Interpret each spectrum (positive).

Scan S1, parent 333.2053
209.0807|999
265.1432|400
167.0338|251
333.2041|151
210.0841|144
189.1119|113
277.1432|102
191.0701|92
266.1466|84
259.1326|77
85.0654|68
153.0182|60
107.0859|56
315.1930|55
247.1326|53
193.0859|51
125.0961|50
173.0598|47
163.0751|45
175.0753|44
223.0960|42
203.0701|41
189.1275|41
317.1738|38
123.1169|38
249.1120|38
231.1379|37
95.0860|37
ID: C20H29O4+; most likely C20H28O4 as [M+H]+. No structure assigned. It comes off at 285 s.
Ranked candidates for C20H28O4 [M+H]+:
  Hulupone, CC(C)=CCC1(CC=C(C)C)C(=O)C(O)=C(C(=O)CC(C)C)C1=O: 11%
  CCC(C)C(=O)C1=C(O)C(=O)C(CC=C(C)C)(CC=C(C)C)C1=O: 9%
  not listed: 80%
Peak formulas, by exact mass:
  85.0654 C5H9O+
  107.0859 C8H11+
  153.0182 C7H5O4+
  163.0751 C10H11O2+
  167.0338 C8H7O4+
  173.0598 C11H9O2+
  175.0753 C11H11O2+
  189.1119 C9H17O4+
  189.1275 C13H17O+
  191.0701 C11H11O3+
  193.0859 C11H13O3+
  203.0701 C12H11O3+
  209.0807 C11H13O4+
  223.0960 C12H15O4+
  247.1326 C15H19O3+ (C5H10O lost)
  259.1326 C16H19O3+ (C4H10O lost)
  265.1432 C15H21O4+ (C5H8 lost)
  277.1432 C16H21O4+ (C4H8 lost)
  333.2041 C20H29O4+ precursor

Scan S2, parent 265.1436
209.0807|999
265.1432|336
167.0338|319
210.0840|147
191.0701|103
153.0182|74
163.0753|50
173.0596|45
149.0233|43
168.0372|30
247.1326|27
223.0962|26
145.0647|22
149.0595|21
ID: C15H21O4+; most likely C15H20O4 as [M+H]+. No structure assigned. It comes off at 285 s.
Ranked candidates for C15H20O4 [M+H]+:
  CC(C)=CCc1c(O)cc(O)c(C(=O)C(C)C)c1O: 34%
  CC(C)=CCC1=C(O)C(=O)C(C(=O)CC(C)C)=C1O: 7%
  not listed: 59%
Peak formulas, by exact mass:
  149.0233 C8H5O3+
  153.0182 C7H5O4+
  163.0753 C10H11O2+
  167.0338 C8H7O4+ (C7H14 lost)
  191.0701 C11H11O3+ (C4H10O lost)
  209.0807 C11H13O4+ (C4H8 lost)
  265.1432 C15H21O4+ precursor

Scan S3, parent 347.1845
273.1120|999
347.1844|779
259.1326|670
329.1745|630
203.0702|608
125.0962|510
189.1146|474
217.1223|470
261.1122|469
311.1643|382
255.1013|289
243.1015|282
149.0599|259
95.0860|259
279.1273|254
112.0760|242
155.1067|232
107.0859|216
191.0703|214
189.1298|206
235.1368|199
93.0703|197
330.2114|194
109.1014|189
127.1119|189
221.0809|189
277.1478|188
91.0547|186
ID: Ion formula C20H27O5+; adduct and structure open. It comes off at 286 s.
Peak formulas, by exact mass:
  91.0547 C7H7+
  93.0703 C7H9+
  95.0860 C7H11+
  107.0859 C8H11+
  109.1014 C8H13+
  127.1119 C8H15O+
  149.0599 C9H9O2+
  155.1067 C9H15O2+
  191.0703 C11H11O3+
  203.0702 C12H11O3+
  217.1223 C14H17O2+
  221.0809 C12H13O4+
  243.1015 C15H15O3+
  259.1326 C16H19O3+ (C4H8O2 lost)
  261.1122 C15H17O4+ (C5H10O lost)
  273.1120 C16H17O4+ (C4H10O lost)
  311.1643 C20H23O3+ (2 H2O lost)
  329.1745 C20H25O4+ (H2O lost)
  347.1844 C20H27O5+ precursor

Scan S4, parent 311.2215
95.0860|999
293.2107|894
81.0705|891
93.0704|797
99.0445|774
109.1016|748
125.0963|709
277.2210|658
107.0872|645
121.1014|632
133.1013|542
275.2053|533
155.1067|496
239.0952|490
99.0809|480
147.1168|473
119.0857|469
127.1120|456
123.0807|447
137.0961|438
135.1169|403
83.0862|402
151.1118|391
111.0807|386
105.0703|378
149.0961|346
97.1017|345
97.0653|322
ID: Ion formula C18H31O4+; adduct and structure open. Likely class: Fatty Acyls. It comes off at 287 s.
Peak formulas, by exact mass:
  81.0705 C6H9+
  83.0862 C6H11+
  93.0704 C7H9+
  95.0860 C7H11+
  97.0653 C6H9O+
  97.1017 C7H13+
  99.0445 C5H7O2+
  99.0809 C6H11O+
  105.0703 C8H9+
  109.1016 C8H13+
  111.0807 C7H11O+
  119.0857 C9H11+
  127.1120 C8H15O+
  135.1169 C10H15+
  137.0961 C9H13O+
  147.1168 C11H15+
  149.0961 C10H13O+
  151.1118 C10H15O+
  155.1067 C9H15O2+
  293.2107 C18H29O3+ (H2O lost)

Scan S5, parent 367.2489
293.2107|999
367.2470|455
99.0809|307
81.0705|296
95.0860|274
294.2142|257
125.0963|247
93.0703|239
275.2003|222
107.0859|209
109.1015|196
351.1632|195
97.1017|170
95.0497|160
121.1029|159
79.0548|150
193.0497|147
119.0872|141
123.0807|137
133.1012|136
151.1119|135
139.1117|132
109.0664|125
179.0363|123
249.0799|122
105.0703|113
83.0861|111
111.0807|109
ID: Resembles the [M+H-H2O]+ spectrum of FA 18:2;O3 (m/z 311.2217); the precursor differs by +C3H4O. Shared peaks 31, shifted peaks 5. Ion formula C21H35O5+. Treat the relationship as a lead only. It comes off at 288 s.
Peak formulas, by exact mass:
  79.0548 C6H7+
  81.0705 C6H9+
  83.0861 C6H11+
  93.0703 C7H9+
  95.0497 C6H7O+
  95.0860 C7H11+
  97.1017 C7H13+
  105.0703 C8H9+
  107.0859 C8H11+
  109.1015 C8H13+
  111.0807 C7H11O+
  139.1117 C9H15O+
  151.1119 C10H15O+
  275.2003 C18H27O2+ (C3H8O3 lost)
  293.2107 C18H29O3+ (C3H6O2 lost)
  367.2470 C21H35O5+ precursor

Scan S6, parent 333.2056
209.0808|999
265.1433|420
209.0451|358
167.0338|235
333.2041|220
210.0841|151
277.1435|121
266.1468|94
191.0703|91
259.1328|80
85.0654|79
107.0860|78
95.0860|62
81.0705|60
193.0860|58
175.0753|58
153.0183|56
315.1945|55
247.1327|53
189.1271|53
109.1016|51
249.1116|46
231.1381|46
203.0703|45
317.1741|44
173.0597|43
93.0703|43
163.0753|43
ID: C20H29O4+; most likely C20H28O4 as [M+H]+. No structure assigned. It comes off at 290 s.
Ranked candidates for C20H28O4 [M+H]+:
  Hulupone, CC(C)=CCC1(CC=C(C)C)C(=O)C(O)=C(C(=O)CC(C)C)C1=O: 11%
  CCC(C)C(=O)C1=C(O)C(=O)C(CC=C(C)C)(CC=C(C)C)C1=O: 9%
  not listed: 80%
Peak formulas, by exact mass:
  81.0705 C6H9+
  85.0654 C5H9O+
  93.0703 C7H9+
  95.0860 C7H11+
  107.0860 C8H11+
  109.1016 C8H13+
  153.0183 C7H5O4+
  163.0753 C10H11O2+
  167.0338 C8H7O4+
  173.0597 C11H9O2+
  175.0753 C11H11O2+
  189.1271 C13H17O+
  191.0703 C11H11O3+
  193.0860 C11H13O3+
  203.0703 C12H11O3+
  209.0808 C11H13O4+
  231.1381 C15H19O2+
  247.1327 C15H19O3+ (C5H10O lost)
  249.1116 C14H17O4+ (C6H12 lost)
  259.1328 C16H19O3+ (C4H10O lost)
  265.1433 C15H21O4+ (C5H8 lost)
  277.1435 C16H21O4+ (C4H8 lost)
  315.1945 C20H27O3+ (H2O lost)
  317.1741 C19H25O4+ (CH4 lost)
  333.2041 C20H29O4+ precursor

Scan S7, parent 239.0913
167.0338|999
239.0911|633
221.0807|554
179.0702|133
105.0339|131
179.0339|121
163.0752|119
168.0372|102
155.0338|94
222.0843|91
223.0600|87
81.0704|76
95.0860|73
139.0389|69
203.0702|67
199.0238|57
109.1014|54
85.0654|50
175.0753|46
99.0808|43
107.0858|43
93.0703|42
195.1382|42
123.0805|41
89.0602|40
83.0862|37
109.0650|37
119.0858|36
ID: Ion formula C12H15O5+; adduct and structure open. It comes off at 291 s.
Peak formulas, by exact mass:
  81.0704 C6H9+
  85.0654 C5H9O+
  93.0703 C7H9+
  95.0860 C7H11+
  99.0808 C6H11O+
  105.0339 C7H5O+
  107.0858 C8H11+
  109.1014 C8H13+
  139.0389 C7H7O3+
  155.0338 C7H7O4+ (C5H8O lost)
  163.0752 C10H11O2+ (C2H4O3 lost)
  167.0338 C8H7O4+ (C4H8O lost)
  175.0753 C11H11O2+ (CH2O2 + H2O lost)
  179.0339 C9H7O4+ (C3H8O lost)
  179.0702 C10H11O3+ (C2H4O2 lost)
  203.0702 C12H11O3+ (2 H2O lost)
  221.0807 C12H13O4+ (H2O lost)
  223.0600 C11H11O5+ (CH4 lost)
  239.0911 C12H15O5+ precursor

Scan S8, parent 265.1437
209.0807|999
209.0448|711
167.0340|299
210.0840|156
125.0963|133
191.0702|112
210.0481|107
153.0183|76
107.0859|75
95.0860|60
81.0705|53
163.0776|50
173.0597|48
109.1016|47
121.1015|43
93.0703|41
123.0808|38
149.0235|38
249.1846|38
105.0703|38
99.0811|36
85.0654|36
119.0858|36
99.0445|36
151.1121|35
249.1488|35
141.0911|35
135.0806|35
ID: C15H21O4+; most likely C15H20O4 as [M+H]+. No structure assigned. It comes off at 291 s.
Ranked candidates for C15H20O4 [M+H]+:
  CC(C)=CCc1c(O)cc(O)c(C(=O)C(C)C)c1O: 24%
  CCCC(=O)c1c(O)cc(O)c(CC=C(C)C)c1O: 3%
  not listed: 73%
Peak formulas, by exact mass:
  81.0705 C6H9+
  93.0703 C7H9+
  95.0860 C7H11+
  107.0859 C8H11+
  109.1016 C8H13+
  153.0183 C7H5O4+
  167.0340 C8H7O4+ (C7H14 lost)
  191.0702 C11H11O3+ (C4H10O lost)
  209.0807 C11H13O4+ (C4H8 lost)

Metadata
Listed for the study as a whole: Homo sapiens, environmental samples
Instrument: Orbitrap (Q-Exactive)
Study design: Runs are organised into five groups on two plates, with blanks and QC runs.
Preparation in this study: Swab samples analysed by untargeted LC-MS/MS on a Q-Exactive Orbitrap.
Material: swab
MassIVE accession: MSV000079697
